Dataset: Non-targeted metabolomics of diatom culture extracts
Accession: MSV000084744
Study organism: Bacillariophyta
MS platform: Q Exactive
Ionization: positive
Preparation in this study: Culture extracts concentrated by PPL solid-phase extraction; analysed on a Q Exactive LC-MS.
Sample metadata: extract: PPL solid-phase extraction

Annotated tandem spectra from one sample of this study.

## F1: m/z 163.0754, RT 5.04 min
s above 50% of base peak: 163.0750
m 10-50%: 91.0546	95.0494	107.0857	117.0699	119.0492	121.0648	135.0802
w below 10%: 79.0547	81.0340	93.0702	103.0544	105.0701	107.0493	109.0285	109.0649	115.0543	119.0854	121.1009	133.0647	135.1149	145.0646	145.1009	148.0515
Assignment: The ion is C10H11O2+. (p = 1.00).
Peaks:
  79.0547 C6H7+
  91.0546 C7H7+
  93.0702 C7H9+
  95.0494 C6H7O+
  103.0544 C8H7+
  105.0701 C8H9+
  107.0493 C7H7O+
  107.0857 C8H11+
  109.0285 C6H5O2+
  109.0649 C7H9O+
  115.0543 C9H7+
  117.0699 C9H9+
  119.0492 C8H7O+
  121.0648 C8H9O+
  145.0646 C10H9O+
  163.0750 C10H11O2+ precursor

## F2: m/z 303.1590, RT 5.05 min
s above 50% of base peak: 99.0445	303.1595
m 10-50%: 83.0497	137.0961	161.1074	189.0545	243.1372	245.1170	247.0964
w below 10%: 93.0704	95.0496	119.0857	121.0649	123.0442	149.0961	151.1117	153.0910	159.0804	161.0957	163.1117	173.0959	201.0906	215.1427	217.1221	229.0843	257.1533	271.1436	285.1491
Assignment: The ion is C18H23O4+. (p = 0.98).
Peaks:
  83.0497 C5H7O+
  93.0704 C7H9+
  95.0496 C6H7O+
  99.0445 C5H7O2+
  119.0857 C9H11+
  121.0649 C8H9O+
  123.0442 C7H7O2+
  137.0961 C9H13O+
  151.1117 C10H15O+
  153.0910 C9H13O2+
  159.0804 C11H11O+
  161.0957 C11H13O+
  163.1117 C11H15O+
  173.0959 C12H13O+
  189.0545 C11H9O3+
  201.0906 C13H13O2+
  215.1427 C15H19O+
  217.1221 C14H17O2+
  243.1372 C16H19O2+
  245.1170 C15H17O3+
  247.0964 C14H15O4+
  257.1533 C17H21O2+
  285.1491 C18H21O3+
  303.1595 C18H23O4+ precursor

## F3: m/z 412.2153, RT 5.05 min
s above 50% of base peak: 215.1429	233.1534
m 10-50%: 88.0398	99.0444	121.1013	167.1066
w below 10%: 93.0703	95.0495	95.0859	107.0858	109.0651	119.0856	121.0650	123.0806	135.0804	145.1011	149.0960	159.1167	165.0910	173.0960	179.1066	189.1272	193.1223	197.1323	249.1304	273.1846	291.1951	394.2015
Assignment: Ion C21H34NO5S+, likely [M+H]+ of C21H33NO5S; structure open. (p = 0.86).
Peaks:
  88.0398 C3H6NO2+
  95.0495 C6H7O+
  99.0444 C5H7O2+
  107.0858 C8H11+
  109.0651 C7H9O+
  167.1066 C10H15O2+
  179.1066 C11H15O2+
  189.1272 C13H17O+
  193.1223 C12H17O2+
  215.1429 C15H19O+
  233.1534 C15H21O2+
  249.1304 C15H21OS+
  273.1846 C18H25O2+
  291.1951 C18H27O3+

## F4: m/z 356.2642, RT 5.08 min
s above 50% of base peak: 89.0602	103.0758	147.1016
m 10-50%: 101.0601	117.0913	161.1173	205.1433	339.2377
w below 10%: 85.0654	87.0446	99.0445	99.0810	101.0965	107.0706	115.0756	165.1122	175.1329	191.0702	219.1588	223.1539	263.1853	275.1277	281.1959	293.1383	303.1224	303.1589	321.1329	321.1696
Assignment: Ion C16H38NO7+, likely [M+NH4]+ of C16H34O7; structure open. Class: Organooxygen compounds. (p = 0.98).
Chance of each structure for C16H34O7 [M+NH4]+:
  OCCCOCCCOCCCOCCCOCCOCCO (in silico): 0.07
  CC(O)COC(C)COC(C)COC(C)COCCOCCO: 0.04
  none of these: 0.89
Peaks:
  87.0446 C4H7O2+
  89.0602 C4H9O2+
  101.0601 C5H9O2+
  103.0758 C5H11O2+
  107.0706 C4H11O3+
  115.0756 C6H11O2+
  117.0913 C6H13O2+
  147.1016 C7H15O3+
  161.1173 C8H17O3+
  175.1329 C9H19O3+
  223.1539 C10H23O5+
  281.1959 C13H29O6+
  339.2377 C16H35O7+

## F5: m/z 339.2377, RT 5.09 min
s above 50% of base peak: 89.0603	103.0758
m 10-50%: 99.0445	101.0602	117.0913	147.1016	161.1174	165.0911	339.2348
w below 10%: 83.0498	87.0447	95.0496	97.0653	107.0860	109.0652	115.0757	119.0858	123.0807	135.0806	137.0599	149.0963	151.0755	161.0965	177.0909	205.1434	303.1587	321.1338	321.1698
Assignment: Ion C16H35O7+, likely [M+H]+ of C16H34O7; structure open. (p = 0.93).
Peaks:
  83.0498 C5H7O+
  87.0447 C4H7O2+
  89.0603 C4H9O2+
  95.0496 C6H7O+
  97.0653 C6H9O+
  99.0445 C5H7O2+
  101.0602 C5H9O2+
  103.0758 C5H11O2+
  107.0860 C8H11+
  109.0652 C7H9O+
  115.0757 C6H11O2+
  117.0913 C6H13O2+
  119.0858 C9H11+
  137.0599 C8H9O2+
  147.1016 C7H15O3+
  151.0755 C9H11O2+
  161.0965 C11H13O+
  161.1174 C8H17O3+
  165.0911 C10H13O2+
  177.0909 C11H13O2+
  205.1434 C10H21O4+
  339.2348 C16H35O7+ precursor

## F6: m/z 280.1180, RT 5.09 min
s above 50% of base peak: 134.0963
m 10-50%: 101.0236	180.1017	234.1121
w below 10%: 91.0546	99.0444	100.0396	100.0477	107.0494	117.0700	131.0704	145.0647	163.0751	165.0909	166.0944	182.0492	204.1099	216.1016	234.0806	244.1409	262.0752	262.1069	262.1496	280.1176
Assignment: Ion C14H18NO5+, likely [M+H]+ of C14H17NO5; structure open. Class: Carboxylic acids and derivatives. (p = 1.00).
Peaks:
  101.0236 C4H5O3+
  107.0494 C7H7O+
  117.0700 C9H9+
  134.0963 C9H12N+
  180.1017 C10H14NO2+
  216.1016 C13H14NO2+
  234.1121 C13H16NO3+
  262.1069 C14H16NO4+
  280.1176 C14H18NO5+ precursor

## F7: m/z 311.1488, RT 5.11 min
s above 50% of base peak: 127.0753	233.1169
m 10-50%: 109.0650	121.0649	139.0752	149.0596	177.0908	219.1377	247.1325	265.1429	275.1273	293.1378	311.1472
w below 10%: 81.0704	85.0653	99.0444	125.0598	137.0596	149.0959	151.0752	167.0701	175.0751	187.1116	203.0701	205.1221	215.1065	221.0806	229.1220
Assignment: Ion C16H23O6+, likely [M+H]+ of C16H22O6; structure open. (p = 0.93).
Peaks:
  81.0704 C6H9+
  85.0653 C5H9O+
  109.0650 C7H9O+
  121.0649 C8H9O+
  125.0598 C7H9O2+
  127.0753 C7H11O2+
  139.0752 C8H11O2+
  149.0596 C9H9O2+
  151.0752 C9H11O2+
  175.0751 C11H11O2+
  177.0908 C11H13O2+
  187.1116 C13H15O+
  205.1221 C13H17O2+
  215.1065 C14H15O2+
  219.1377 C14H19O2+
  221.0806 C12H13O4+
  229.1220 C15H17O2+
  233.1169 C14H17O3+
  247.1325 C15H19O3+
  265.1429 C15H21O4+
  275.1273 C16H19O4+
  293.1378 C16H21O5+
  311.1472 C16H23O6+ precursor

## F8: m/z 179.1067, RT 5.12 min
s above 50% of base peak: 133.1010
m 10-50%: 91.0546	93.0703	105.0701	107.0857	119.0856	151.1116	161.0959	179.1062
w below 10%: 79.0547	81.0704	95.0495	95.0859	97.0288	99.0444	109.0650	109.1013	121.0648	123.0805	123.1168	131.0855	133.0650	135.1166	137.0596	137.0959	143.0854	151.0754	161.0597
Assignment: The ion is C11H15O2+. May be an in-source fragment. (p = 1.00).
Peaks:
  81.0704 C6H9+
  91.0546 C7H7+
  93.0703 C7H9+
  95.0495 C6H7O+
  95.0859 C7H11+
  99.0444 C5H7O2+
  105.0701 C8H9+
  107.0857 C8H11+
  119.0856 C9H11+
  121.0648 C8H9O+
  133.0650 C9H9O+
  137.0596 C8H9O2+
  137.0959 C9H13O+
  143.0854 C11H11+
  151.1116 C10H15O+
  161.0959 C11H13O+
  179.1062 C11H15O2+ precursor

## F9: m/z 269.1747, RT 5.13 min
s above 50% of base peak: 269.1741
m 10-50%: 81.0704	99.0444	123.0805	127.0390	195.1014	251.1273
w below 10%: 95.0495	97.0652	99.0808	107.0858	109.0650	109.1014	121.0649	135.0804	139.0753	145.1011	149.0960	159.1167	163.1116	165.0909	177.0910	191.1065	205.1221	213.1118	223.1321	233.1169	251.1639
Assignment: The ion is C15H25O4+. (p = 0.99).
Peaks:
  81.0704 C6H9+
  95.0495 C6H7O+
  97.0652 C6H9O+
  99.0444 C5H7O2+
  99.0808 C6H11O+
  107.0858 C8H11+
  109.0650 C7H9O+
  109.1014 C8H13+
  121.0649 C8H9O+
  127.0390 C6H7O3+
  139.0753 C8H11O2+
  159.1167 C12H15+
  163.1116 C11H15O+
  165.0909 C10H13O2+
  191.1065 C12H15O2+
  195.1014 C11H15O3+
  205.1221 C13H17O2+
  213.1118 C11H17O4+
  223.1321 C13H19O3+
  251.1639 C15H23O3+
  269.1741 C15H25O4+ precursor

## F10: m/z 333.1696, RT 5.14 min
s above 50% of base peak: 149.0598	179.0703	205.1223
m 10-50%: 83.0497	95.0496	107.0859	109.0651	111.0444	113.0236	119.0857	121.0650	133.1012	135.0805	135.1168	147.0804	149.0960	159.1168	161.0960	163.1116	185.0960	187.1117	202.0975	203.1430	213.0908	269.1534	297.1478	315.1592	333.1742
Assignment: The ion is C19H25O5+. (p = 1.00).
Peaks:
  83.0497 C5H7O+
  95.0496 C6H7O+
  107.0859 C8H11+
  109.0651 C7H9O+
  111.0444 C6H7O2+
  113.0236 C5H5O3+
  119.0857 C9H11+
  121.0650 C8H9O+
  135.1168 C10H15+
  147.0804 C10H11O+
  149.0598 C9H9O2+
  159.1168 C12H15+
  161.0960 C11H13O+
  163.1116 C11H15O+
  179.0703 C10H11O3+
  185.0960 C13H13O+
  187.1117 C13H15O+
  203.1430 C14H19O+
  205.1223 C13H17O2+
  213.0908 C14H13O2+
  269.1534 C18H21O2+
  315.1592 C19H23O4+

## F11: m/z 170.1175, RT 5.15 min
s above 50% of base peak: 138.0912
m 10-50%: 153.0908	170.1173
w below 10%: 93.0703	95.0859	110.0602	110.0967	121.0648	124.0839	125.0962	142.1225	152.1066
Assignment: The ion is C9H16NO2+. (p = 1.00).
Peaks:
  138.0912 C8H12NO+
  153.0908 C9H13O2+
  170.1173 C9H16NO2+ precursor

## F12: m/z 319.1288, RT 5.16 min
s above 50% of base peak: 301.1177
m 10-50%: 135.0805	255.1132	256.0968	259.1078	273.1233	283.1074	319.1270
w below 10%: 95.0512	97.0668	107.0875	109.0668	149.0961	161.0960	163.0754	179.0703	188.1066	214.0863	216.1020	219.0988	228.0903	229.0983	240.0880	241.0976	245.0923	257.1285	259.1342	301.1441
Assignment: Ion C16H19N2O5+, likely [M+H]+ of C16H18N2O5; structure open. (p = 0.86).
Peaks:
  161.0960 C11H13O+
  163.0754 C10H11O2+
  179.0703 C10H11O3+
  188.1066 C12H14NO+
  214.0863 C13H12NO2+
  216.1020 C13H14NO2+
  229.0983 C13H13N2O2+
  241.0976 C14H13N2O2+
  245.0923 C13H13N2O3+
  255.1132 C15H15N2O2+
  256.0968 C15H14NO3+
  257.1285 C15H17N2O2+
  259.1078 C14H15N2O3+
  273.1233 C15H17N2O3+
  283.1074 C16H15N2O3+
  301.1177 C16H17N2O4+
  319.1270 C16H19N2O5+ precursor

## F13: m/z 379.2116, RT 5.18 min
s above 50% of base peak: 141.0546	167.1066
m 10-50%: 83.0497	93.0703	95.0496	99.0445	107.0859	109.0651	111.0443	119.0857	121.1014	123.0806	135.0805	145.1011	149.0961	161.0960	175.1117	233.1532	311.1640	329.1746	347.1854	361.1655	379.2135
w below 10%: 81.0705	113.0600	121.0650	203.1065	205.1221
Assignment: The ion is C21H31O6+. (p = 0.99).
Peaks:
  81.0705 C6H9+
  83.0497 C5H7O+
  93.0703 C7H9+
  95.0496 C6H7O+
  99.0445 C5H7O2+
  107.0859 C8H11+
  109.0651 C7H9O+
  111.0443 C6H7O2+
  113.0600 C6H9O2+
  119.0857 C9H11+
  121.0650 C8H9O+
  141.0546 C7H9O3+
  161.0960 C11H13O+
  167.1066 C10H15O2+
  175.1117 C12H15O+
  203.1065 C13H15O2+
  205.1221 C13H17O2+
  233.1532 C15H21O2+
  311.1640 C20H23O3+
  329.1746 C20H25O4+
  347.1854 C20H27O5+
  379.2135 C21H31O6+ precursor

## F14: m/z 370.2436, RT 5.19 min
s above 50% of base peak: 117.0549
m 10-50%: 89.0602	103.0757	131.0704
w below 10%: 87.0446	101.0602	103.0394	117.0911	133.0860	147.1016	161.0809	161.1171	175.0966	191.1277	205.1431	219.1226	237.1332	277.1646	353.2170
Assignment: Ion C16H36NO8+, likely [M+NH4]+ of C16H32O8; structure open. Class: Carboxylic acids and derivatives. (p = 0.97).
Peaks:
  89.0602 C4H9O2+
  103.0394 C4H7O3+
  103.0757 C5H11O2+
  117.0549 C5H9O3+
  131.0704 C6H11O3+
  147.1016 C7H15O3+
  161.0809 C7H13O4+
  175.0966 C8H15O4+
  353.2170 C16H33O8+

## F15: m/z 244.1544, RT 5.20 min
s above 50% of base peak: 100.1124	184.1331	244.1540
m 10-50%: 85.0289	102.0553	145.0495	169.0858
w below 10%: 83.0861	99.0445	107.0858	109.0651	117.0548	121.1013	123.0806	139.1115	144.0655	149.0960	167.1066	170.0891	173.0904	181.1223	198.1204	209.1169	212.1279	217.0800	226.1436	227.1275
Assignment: The ion is C12H22NO4+. (p = 1.00).
Peaks:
  83.0861 C6H11+
  85.0289 C4H5O2+
  100.1124 C6H14N+
  102.0553 C4H8NO2+
  117.0548 C5H9O3+
  145.0495 C6H9O4+
  167.1066 C10H15O2+
  169.0858 C9H13O3+
  184.1331 C10H18NO2+
  212.1279 C11H18NO3+
  244.1540 C12H22NO4+ precursor

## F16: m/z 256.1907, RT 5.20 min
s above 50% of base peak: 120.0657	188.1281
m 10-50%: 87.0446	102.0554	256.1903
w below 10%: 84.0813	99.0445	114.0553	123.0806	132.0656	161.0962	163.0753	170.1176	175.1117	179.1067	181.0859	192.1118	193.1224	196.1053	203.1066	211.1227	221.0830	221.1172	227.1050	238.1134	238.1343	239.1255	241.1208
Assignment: The ion is C14H26NO3+. (p = 0.99).
Peaks:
  84.0813 C5H10N+
  87.0446 C4H7O2+
  102.0554 C4H8NO2+
  120.0657 C4H10NO3+
  132.0656 C5H10NO3+
  170.1176 C9H16NO2+
  188.1281 C9H18NO3+
  256.1903 C14H26NO3+ precursor

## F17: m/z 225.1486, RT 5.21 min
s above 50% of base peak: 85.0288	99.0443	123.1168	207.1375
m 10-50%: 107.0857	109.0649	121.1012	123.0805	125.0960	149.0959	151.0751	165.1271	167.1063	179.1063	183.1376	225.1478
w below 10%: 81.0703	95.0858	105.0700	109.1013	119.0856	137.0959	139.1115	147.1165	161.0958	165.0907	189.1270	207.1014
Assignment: The ion is C13H21O3+. (p = 1.00).
Peaks:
  81.0703 C6H9+
  85.0288 C4H5O2+
  95.0858 C7H11+
  99.0443 C5H7O2+
  105.0700 C8H9+
  107.0857 C8H11+
  109.0649 C7H9O+
  109.1013 C8H13+
  119.0856 C9H11+
  123.1168 C9H15+
  125.0960 C8H13O+
  137.0959 C9H13O+
  139.1115 C9H15O+
  147.1165 C11H15+
  151.0751 C9H11O2+
  161.0958 C11H13O+
  165.0907 C10H13O2+
  165.1271 C11H17O+
  167.1063 C10H15O2+
  179.1063 C11H15O2+
  183.1376 C11H19O2+
  189.1270 C13H17O+
  207.1375 C13H19O2+
  225.1478 C13H21O3+ precursor

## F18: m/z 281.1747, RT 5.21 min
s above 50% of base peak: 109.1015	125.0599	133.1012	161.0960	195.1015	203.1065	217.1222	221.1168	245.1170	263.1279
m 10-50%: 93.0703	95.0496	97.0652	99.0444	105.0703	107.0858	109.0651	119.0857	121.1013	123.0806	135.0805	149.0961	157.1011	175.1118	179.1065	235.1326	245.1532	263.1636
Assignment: The ion is C16H25O4+. (p = 1.00).
Peaks:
  93.0703 C7H9+
  95.0496 C6H7O+
  97.0652 C6H9O+
  99.0444 C5H7O2+
  105.0703 C8H9+
  107.0858 C8H11+
  109.0651 C7H9O+
  109.1015 C8H13+
  119.0857 C9H11+
  125.0599 C7H9O2+
  161.0960 C11H13O+
  175.1118 C12H15O+
  179.1065 C11H15O2+
  195.1015 C11H15O3+
  203.1065 C13H15O2+
  217.1222 C14H17O2+
  221.1168 C13H17O3+
  235.1326 C14H19O3+
  245.1532 C16H21O2+
  263.1636 C16H23O3+

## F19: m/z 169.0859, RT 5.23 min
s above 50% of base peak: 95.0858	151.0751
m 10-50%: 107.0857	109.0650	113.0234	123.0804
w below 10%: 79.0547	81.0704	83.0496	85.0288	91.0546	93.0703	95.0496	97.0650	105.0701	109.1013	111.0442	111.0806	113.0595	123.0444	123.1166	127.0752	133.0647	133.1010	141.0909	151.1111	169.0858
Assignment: The ion is C9H13O3+. (p = 1.00).
Peaks:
  81.0704 C6H9+
  83.0496 C5H7O+
  85.0288 C4H5O2+
  95.0496 C6H7O+
  95.0858 C7H11+
  107.0857 C8H11+
  109.0650 C7H9O+
  113.0234 C5H5O3+
  151.0751 C9H11O2+
  169.0858 C9H13O3+ precursor

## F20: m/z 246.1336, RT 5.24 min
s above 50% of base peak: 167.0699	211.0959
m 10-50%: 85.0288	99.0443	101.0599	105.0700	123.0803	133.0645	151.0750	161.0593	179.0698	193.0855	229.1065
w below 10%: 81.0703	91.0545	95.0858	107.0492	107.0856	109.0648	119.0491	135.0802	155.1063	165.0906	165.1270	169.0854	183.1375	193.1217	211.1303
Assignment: Ion C11H20NO5+, likely [M+NH4]+ of C11H16O5; structure open. (p = 0.99).
Peaks:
  81.0703 C6H9+
  85.0288 C4H5O2+
  91.0545 C7H7+
  95.0858 C7H11+
  99.0443 C5H7O2+
  101.0599 C5H9O2+
  105.0700 C8H9+
  107.0492 C7H7O+
  107.0856 C8H11+
  109.0648 C7H9O+
  119.0491 C8H7O+
  133.0645 C9H9O+
  151.0750 C9H11O2+
  155.1063 C9H15O2+
  161.0593 C10H9O2+
  165.0906 C10H13O2+
  167.0699 C9H11O3+
  169.0854 C9H13O3+
  179.0698 C10H11O3+
  193.0855 C11H13O3+
  211.0959 C11H15O4+
  229.1065 C11H17O5+

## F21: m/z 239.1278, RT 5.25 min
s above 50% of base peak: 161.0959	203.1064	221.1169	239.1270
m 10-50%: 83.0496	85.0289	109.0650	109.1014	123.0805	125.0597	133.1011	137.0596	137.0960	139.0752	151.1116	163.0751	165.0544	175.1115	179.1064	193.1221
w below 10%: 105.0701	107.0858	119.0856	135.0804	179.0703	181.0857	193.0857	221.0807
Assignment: Ion C13H19O4+, likely [M+H]+ of C13H18O4; structure open. (p = 0.92).
Peaks:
  83.0496 C5H7O+
  85.0289 C4H5O2+
  105.0701 C8H9+
  107.0858 C8H11+
  109.0650 C7H9O+
  109.1014 C8H13+
  119.0856 C9H11+
  125.0597 C7H9O2+
  137.0596 C8H9O2+
  137.0960 C9H13O+
  139.0752 C8H11O2+
  151.1116 C10H15O+
  161.0959 C11H13O+
  163.0751 C10H11O2+
  165.0544 C9H9O3+
  175.1115 C12H15O+
  179.0703 C10H11O3+
  179.1064 C11H15O2+
  181.0857 C10H13O3+
  193.0857 C11H13O3+
  193.1221 C12H17O2+
  203.1064 C13H15O2+
  221.1169 C13H17O3+
  239.1270 C13H19O4+ precursor

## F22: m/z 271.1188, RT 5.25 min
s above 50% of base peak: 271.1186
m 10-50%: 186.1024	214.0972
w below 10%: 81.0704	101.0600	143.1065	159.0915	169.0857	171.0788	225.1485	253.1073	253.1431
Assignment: Ion C14H15N4O2+, likely [M+H]+ of C14H14N4O2; structure open. Class: Pteridines and derivatives. (p = 0.98).
Chance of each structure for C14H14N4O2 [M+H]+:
  3,7,8,10-tetramethylbenzo[g]pteridine-2,4-dione, Cc1cc2nc3c(=O)n(C)c(=O)nc-3n(C)c2cc1C: 0.24
  1,3,7,8-tetramethylbenzo[g]pteridine-2,4-dione, Cc1cc2nc3c(=O)n(C)c(=O)n(C)c3nc2cc1C: 0.04
  none of these: 0.72
Peaks:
  186.1024 C11H12N3+
  214.0972 C12H12N3O+
  271.1186 C14H15N4O2+ precursor
